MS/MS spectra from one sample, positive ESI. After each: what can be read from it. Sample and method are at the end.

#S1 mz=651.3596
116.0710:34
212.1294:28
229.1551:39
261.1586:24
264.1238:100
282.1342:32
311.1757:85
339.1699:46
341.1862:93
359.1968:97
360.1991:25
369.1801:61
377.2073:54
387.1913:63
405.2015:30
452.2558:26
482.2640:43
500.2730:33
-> Likely formula C32H50N4O10 ([M+H]+, ion C32H51N4O10+). Likely class: Carboxylic acids and derivatives. Estimated probability 0.94. RT 3.8 min.
Candidates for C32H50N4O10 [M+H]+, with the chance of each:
- 0.18 CC(C)CC(NC(=O)C(Cc1ccccc1)NCC(=O)C(O)C(O)C(O)CO)C(=O)NC(CC(C)C)C(=O)N1CCCC1C(=O)O (in silico)
- 0.82 none of these
Peaks:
- 116.0710 = C5H10NO2+
- 212.1294 = C11H18NO3+
- 229.1551 = C11H21N2O3+
- 264.1238 = C14H18NO4+
- 282.1342 = C14H20NO5+
- 311.1757 = C19H23N2O2+
- 339.1699 = C20H23N2O3+
- 341.1862 = C20H25N2O3+
- 359.1968 = C20H27N2O4+
- 369.1801 = C18H27NO7+•
- 377.2073 = C20H29N2O5+
- 387.1913 = C21H27N2O5+
- 405.2015 = C21H29N2O6+
- 452.2558 = C28H36O5+•
- 482.2640 = C24H38N2O8+•
- 500.2730 = C24H40N2O9+•

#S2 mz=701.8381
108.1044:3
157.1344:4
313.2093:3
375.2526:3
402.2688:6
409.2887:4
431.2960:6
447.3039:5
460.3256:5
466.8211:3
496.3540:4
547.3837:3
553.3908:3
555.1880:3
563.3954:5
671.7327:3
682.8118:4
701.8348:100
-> Unknown. RT 10.9 min.

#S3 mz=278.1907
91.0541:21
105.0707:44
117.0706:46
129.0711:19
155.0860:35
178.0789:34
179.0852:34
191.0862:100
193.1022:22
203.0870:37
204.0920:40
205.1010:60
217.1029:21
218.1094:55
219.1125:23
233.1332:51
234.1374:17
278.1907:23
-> The ion is C20H24N+. Estimated probability 1.00. RT 5.1 min.
Peaks:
- 91.0541 = C7H7+
- 105.0707 = C8H9+
- 117.0706 = C9H9+
- 129.0711 = C10H9+
- 155.0860 = C12H11+
- 178.0789 = C14H10+•
- 179.0852 = C14H11+
- 191.0862 = C15H11+
- 193.1022 = C15H13+
- 205.1010 = C16H13+
- 218.1094 = C17H14+•
- 233.1332 = C18H17+
- 278.1907 = precursor

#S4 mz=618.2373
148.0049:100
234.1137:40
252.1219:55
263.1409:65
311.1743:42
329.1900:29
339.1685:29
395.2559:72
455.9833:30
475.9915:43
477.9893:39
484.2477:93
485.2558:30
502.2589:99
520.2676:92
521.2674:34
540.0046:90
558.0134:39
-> Likely formula C26H45NO10S2 ([M+Na]+, ion C26H45NNaO10S2+). Likely class: Steroids and steroid derivatives. Estimated probability 0.91. RT 4.1 min.
Candidates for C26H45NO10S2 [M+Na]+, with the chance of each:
- 0.08 3-Sulfocholyltaurine, CC(CCC(=O)NCCS(=O)(=O)O)C1CCC2C3C(O)CC4CC(OS(=O)(=O)O)CCC4(C)C3CC(O)C12C
- 0.03 CC(CCC(=O)NCCS(=O)(=O)O)C1CCC2C3C(OS(=O)(=O)O)CC4CC(O)CCC4(C)C3CC(O)C12C
- 0.89 none of these
Peaks:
- 148.0049 = C2H7NNaO3S+
- 234.1137 = C13H16NO3+
- 252.1219 = C11H19NNaO4+
- 521.2674 = C24H43NO9S+•

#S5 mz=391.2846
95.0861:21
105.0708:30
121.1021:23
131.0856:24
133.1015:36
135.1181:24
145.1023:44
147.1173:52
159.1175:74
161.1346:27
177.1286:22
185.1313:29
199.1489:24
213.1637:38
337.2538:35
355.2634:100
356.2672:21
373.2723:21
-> Likely formula C24H38O4 ([M+H]+, ion C24H39O4+). Likely class: Steroids and steroid derivatives. Estimated probability 0.79. RT 5.0 min.
Candidates, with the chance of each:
- 0.16 CC(CCC(=O)O)C1CCC2C3CC(=O)C4CC(O)CCC4(C)C3CCC12C as [M+H]+
- 0.06 3beta,7beta-Dihydroxychol-5-en-24-oic Acid, CC(CCC(=O)O)C1CCC2C3C(O)C=C4CC(O)CCC4(C)C3CCC12C as [M+H]+
- 0.04 Muricholic acid, CC(CCC(=O)O)C1CCC2C3C(O)C(O)C4CC(O)CCC4(C)C3CCC12C as [M+H-H2O]+
- 0.04 12alpha-hydroxy-3-oxo-5beta-cholan-24-oate, CC(CCC(=O)O)C1CCC2C3CCC4CC(=O)CCC4(C)C3CC(O)C12C as [M+H]+
- 0.70 none of these
Peaks:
- 95.0861 = C7H11+
- 105.0708 = C8H9+
- 121.1021 = C9H13+
- 131.0856 = C10H11+
- 133.1015 = C10H13+
- 135.1181 = C10H15+
- 145.1023 = C11H13+
- 147.1173 = C11H15+
- 159.1175 = C12H15+
- 177.1286 = C12H17O+
- 199.1489 = C15H19+
- 213.1637 = C16H21+
- 337.2538 = C24H33O+
- 355.2634 = C24H35O2+

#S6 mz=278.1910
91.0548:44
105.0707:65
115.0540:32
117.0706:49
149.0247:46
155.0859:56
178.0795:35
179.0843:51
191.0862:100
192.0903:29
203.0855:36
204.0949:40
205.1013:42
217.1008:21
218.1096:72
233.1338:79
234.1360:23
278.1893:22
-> The ion is C20H24N+. Likely class: Dibenzocycloheptenes. Estimated probability 1.00. RT 7.9 min.
Peaks:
- 91.0548 = C7H7+
- 105.0707 = C8H9+
- 115.0540 = C9H7+
- 117.0706 = C9H9+
- 155.0859 = C12H11+
- 191.0862 = C15H11+
- 204.0949 = C16H12+•
- 205.1013 = C16H13+
- 218.1096 = C17H14+•
- 233.1338 = C18H17+
- 278.1893 = precursor

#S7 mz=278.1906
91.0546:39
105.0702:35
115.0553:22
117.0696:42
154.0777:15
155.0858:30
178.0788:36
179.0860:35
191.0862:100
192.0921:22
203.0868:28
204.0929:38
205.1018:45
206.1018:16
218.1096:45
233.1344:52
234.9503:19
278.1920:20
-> The ion is C20H24N+. Likely class: Dibenzocycloheptenes. Estimated probability 1.00. RT 3.0 min.
Peaks:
- 91.0546 = C7H7+
- 105.0702 = C8H9+
- 115.0553 = C9H7+
- 117.0696 = C9H9+
- 154.0777 = C12H10+•
- 155.0858 = C12H11+
- 178.0788 = C14H10+•
- 179.0860 = C14H11+
- 191.0862 = C15H11+
- 205.1018 = C16H13+
- 218.1096 = C17H14+•
- 233.1344 = C18H17+
- 278.1920 = precursor

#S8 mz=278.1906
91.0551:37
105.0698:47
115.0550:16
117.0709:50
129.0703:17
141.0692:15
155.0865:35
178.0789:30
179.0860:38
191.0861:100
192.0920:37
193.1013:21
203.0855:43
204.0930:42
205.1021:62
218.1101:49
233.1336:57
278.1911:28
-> The ion is C20H24N+. Estimated probability 1.00. RT 5.1 min.
Peaks:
- 91.0551 = C7H7+
- 105.0698 = C8H9+
- 115.0550 = C9H7+
- 117.0709 = C9H9+
- 129.0703 = C10H9+
- 155.0865 = C12H11+
- 178.0789 = C14H10+•
- 179.0860 = C14H11+
- 191.0861 = C15H11+
- 193.1013 = C15H13+
- 204.0930 = C16H12+•
- 205.1021 = C16H13+
- 218.1101 = C17H14+•
- 233.1336 = C18H17+
- 278.1911 = precursor

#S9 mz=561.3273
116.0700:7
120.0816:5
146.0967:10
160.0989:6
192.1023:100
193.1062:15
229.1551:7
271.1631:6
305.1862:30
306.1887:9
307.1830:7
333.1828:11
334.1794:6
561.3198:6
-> Likely formula C29H44N4O7 ([M+H]+, ion C29H45N4O7+). Estimated probability 0.90. RT 4.0 min.
Peaks:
- 120.0816 = C8H10N+
- 146.0967 = C10H12N+
- 192.1023 = C11H14NO2+
- 229.1551 = C11H21N2O3+
- 271.1631 = C8H23N4O6+
- 305.1862 = C17H25N2O3+
- 307.1830 = C20H23N2O+
- 333.1828 = C18H25N2O4+

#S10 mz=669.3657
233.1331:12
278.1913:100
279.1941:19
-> The ion is C42H50N2NaO4+. Estimated probability 0.91. RT 4.6 min.
Candidates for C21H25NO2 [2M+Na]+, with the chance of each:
- 0.15 CN(C)CCCC1(OC=O)c2ccccc2CCc2ccccc21 (in silico)
- 0.85 none of these
Peaks:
- 233.1331 = C18H17+
- 278.1913 = C20H24N+

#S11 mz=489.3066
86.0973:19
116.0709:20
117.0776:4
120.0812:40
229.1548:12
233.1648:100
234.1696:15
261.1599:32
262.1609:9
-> The ion is C26H41N4O5+. Likely class: Polypeptides. Estimated probability 1.00. RT 3.9 min.
Peaks:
- 86.0973 = C5H12N+
- 116.0709 = C5H10NO2+
- 120.0812 = C8H10N+
- 229.1548 = C11H21N2O3+
- 233.1648 = C14H21N2O+
- 261.1599 = C15H21N2O2+

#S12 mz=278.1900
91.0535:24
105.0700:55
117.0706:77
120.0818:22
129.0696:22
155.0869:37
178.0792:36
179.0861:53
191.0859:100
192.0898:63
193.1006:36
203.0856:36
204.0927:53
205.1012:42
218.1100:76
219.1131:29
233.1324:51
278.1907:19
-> The ion is C20H24N+. Likely class: Dibenzocycloheptenes. Estimated probability 1.00. RT 3.5 min.
Peaks:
- 105.0700 = C8H9+
- 117.0706 = C9H9+
- 120.0818 = C8H10N+
- 129.0696 = C10H9+
- 155.0869 = C12H11+
- 178.0792 = C14H10+•
- 179.0861 = C14H11+
- 191.0859 = C15H11+
- 205.1012 = C16H13+
- 218.1100 = C17H14+•
- 233.1324 = C18H17+
- 278.1907 = precursor

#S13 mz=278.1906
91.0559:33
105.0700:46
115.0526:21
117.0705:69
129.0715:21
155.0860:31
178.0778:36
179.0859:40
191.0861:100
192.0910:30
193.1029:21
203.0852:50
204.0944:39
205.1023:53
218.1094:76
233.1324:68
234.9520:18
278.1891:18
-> The ion is C20H24N+. Likely class: Dibenzocycloheptenes. Estimated probability 1.00. RT 1.8 min.
Peaks:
- 105.0700 = C8H9+
- 117.0705 = C9H9+
- 155.0860 = C12H11+
- 178.0778 = C14H10+•
- 179.0859 = C14H11+
- 191.0861 = C15H11+
- 204.0944 = C16H12+•
- 205.1023 = C16H13+
- 218.1094 = C17H14+•
- 233.1324 = C18H17+
- 278.1891 = precursor

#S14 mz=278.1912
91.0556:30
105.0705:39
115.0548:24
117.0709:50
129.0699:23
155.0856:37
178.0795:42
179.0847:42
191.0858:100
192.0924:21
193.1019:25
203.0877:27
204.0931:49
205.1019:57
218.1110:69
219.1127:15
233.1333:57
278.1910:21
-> The ion is C20H24N+. Likely class: Dibenzocycloheptenes. Estimated probability 1.00. RT 13.3 min.
Peaks:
- 105.0705 = C8H9+
- 115.0548 = C9H7+
- 117.0709 = C9H9+
- 129.0699 = C10H9+
- 155.0856 = C12H11+
- 191.0858 = C15H11+
- 193.1019 = C15H13+
- 204.0931 = C16H12+•
- 205.1019 = C16H13+
- 233.1333 = C18H17+
- 278.1910 = precursor

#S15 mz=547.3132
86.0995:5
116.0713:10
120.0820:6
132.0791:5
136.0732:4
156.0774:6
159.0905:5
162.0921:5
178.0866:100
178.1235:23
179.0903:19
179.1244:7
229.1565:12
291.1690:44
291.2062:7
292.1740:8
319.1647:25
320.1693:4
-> Likely formula C28H42N4O7 ([M+H]+, ion C28H43N4O7+). Estimated probability 0.90. RT 3.9 min.
Peaks:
- 116.0713 = C5H10NO2+
- 120.0820 = C8H10N+
- 156.0774 = C6H10N3O2+
- 162.0921 = C10H12NO+
- 178.0866 = C10H12NO2+
- 178.1235 = C11H16NO+
- 229.1565 = C11H21N2O3+
- 291.2062 = C17H27N2O2+
- 319.1647 = C17H23N2O4+

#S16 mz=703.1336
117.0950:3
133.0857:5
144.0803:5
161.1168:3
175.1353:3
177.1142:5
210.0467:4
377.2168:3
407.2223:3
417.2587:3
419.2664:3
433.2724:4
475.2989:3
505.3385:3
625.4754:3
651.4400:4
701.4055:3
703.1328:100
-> Formula C30H35BrF2N4O6 ([M+K]+), rings plus double bonds: 14. No structure assigned. RT 9.4 min.
Peaks:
- 144.0803 = C10H10N+
- 175.1353 = C7H16FN4+
- 419.2664 = C22H35N4O4+
- 433.2724 = C27H35N3O2+•
- 703.1328 = precursor

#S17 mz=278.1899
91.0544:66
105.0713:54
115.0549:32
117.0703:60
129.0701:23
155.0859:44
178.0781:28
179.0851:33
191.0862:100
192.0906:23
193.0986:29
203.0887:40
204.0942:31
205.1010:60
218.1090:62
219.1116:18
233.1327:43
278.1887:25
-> The ion is C20H24N+. Likely class: Dibenzocycloheptenes. Estimated probability 1.00. RT 4.0 min.
Peaks:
- 91.0544 = C7H7+
- 115.0549 = C9H7+
- 117.0703 = C9H9+
- 129.0701 = C10H9+
- 155.0859 = C12H11+
- 178.0781 = C14H10+•
- 191.0862 = C15H11+
- 204.0942 = C16H12+•
- 205.1010 = C16H13+
- 218.1090 = C17H14+•
- 233.1327 = C18H17+
- 278.1887 = precursor

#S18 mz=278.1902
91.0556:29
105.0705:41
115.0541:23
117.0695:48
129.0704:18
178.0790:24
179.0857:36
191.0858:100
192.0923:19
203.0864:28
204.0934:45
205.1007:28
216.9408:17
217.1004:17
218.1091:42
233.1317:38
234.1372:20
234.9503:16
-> The ion is C20H24N+. Likely class: Dibenzocycloheptenes. Estimated probability 1.00. RT 1.8 min.
Peaks:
- 105.0705 = C8H9+
- 115.0541 = C9H7+
- 117.0695 = C9H9+
- 129.0704 = C10H9+
- 178.0790 = C14H10+•
- 179.0857 = C14H11+
- 191.0858 = C15H11+
- 204.0934 = C16H12+•
- 218.1091 = C17H14+•

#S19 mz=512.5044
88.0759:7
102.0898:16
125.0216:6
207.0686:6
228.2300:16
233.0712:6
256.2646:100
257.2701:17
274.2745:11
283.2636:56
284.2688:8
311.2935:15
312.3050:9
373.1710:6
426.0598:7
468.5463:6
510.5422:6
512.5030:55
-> The ion is C32H66NO3+. Estimated probability 0.93. RT 9.1 min.
Peaks:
- 88.0759 = C4H10NO+
- 256.2646 = C16H34NO+
- 274.2745 = C16H36NO2+
- 283.2636 = C18H35O2+
- 512.5030 = precursor

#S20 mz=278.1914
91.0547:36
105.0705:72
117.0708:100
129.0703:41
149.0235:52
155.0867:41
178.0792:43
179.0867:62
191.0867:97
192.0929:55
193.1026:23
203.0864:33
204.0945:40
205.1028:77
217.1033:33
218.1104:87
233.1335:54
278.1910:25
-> The ion is C20H24N+. Likely class: Dibenzocycloheptenes. Estimated probability 1.00. RT 9.0 min.
Peaks:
- 91.0547 = C7H7+
- 105.0705 = C8H9+
- 117.0708 = C9H9+
- 129.0703 = C10H9+
- 155.0867 = C12H11+
- 178.0792 = C14H10+•
- 179.0867 = C14H11+
- 191.0867 = C15H11+
- 193.1026 = C15H13+
- 204.0945 = C16H12+•
- 205.1028 = C16H13+
- 218.1104 = C17H14+•
- 233.1335 = C18H17+
- 278.1910 = precursor

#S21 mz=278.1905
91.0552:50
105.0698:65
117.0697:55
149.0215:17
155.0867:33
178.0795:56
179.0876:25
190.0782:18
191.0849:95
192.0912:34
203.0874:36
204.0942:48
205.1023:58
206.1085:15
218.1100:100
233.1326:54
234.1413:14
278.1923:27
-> The ion is C20H24N+. Likely class: Dibenzocycloheptenes. Estimated probability 1.00. RT 6.9 min.
Peaks:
- 91.0552 = C7H7+
- 105.0698 = C8H9+
- 117.0697 = C9H9+
- 155.0867 = C12H11+
- 190.0782 = C15H10+•
- 204.0942 = C16H12+•
- 205.1023 = C16H13+
- 218.1100 = C17H14+•
- 233.1326 = C18H17+
- 234.1413 = C18H18+•
- 278.1923 = precursor

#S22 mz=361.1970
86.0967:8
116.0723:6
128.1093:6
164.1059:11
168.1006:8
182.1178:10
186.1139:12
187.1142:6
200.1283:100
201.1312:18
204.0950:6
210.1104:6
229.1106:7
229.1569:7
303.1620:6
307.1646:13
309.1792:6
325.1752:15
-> The ion is C16H29N2O7+. Estimated probability 0.93. RT 1.4 min.
Peaks:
- 86.0967 = C5H12N+
- 182.1178 = C10H16NO2+
- 186.1139 = C9H16NO3+
- 200.1283 = C10H18NO3+
- 325.1752 = C16H25N2O5+

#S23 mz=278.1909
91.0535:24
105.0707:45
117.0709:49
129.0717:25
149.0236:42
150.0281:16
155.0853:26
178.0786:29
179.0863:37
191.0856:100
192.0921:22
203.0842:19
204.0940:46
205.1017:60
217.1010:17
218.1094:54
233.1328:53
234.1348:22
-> The ion is C20H24N+. Likely class: Dibenzocycloheptenes. Estimated probability 1.00. RT 8.0 min.
Peaks:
- 105.0707 = C8H9+
- 117.0709 = C9H9+
- 155.0853 = C12H11+
- 178.0786 = C14H10+•
- 179.0863 = C14H11+
- 191.0856 = C15H11+
- 204.0940 = C16H12+•
- 205.1017 = C16H13+
- 218.1094 = C17H14+•
- 233.1328 = C18H17+

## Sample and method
Source: Mus musculus
Instrument: maXis
Sample metadata: treatment: 2FL in drinking water; material: feces; treatment stage: Treatment; time: day of treatment: d1; method: C18 reverse phase, positive ESI LC-MS/MS
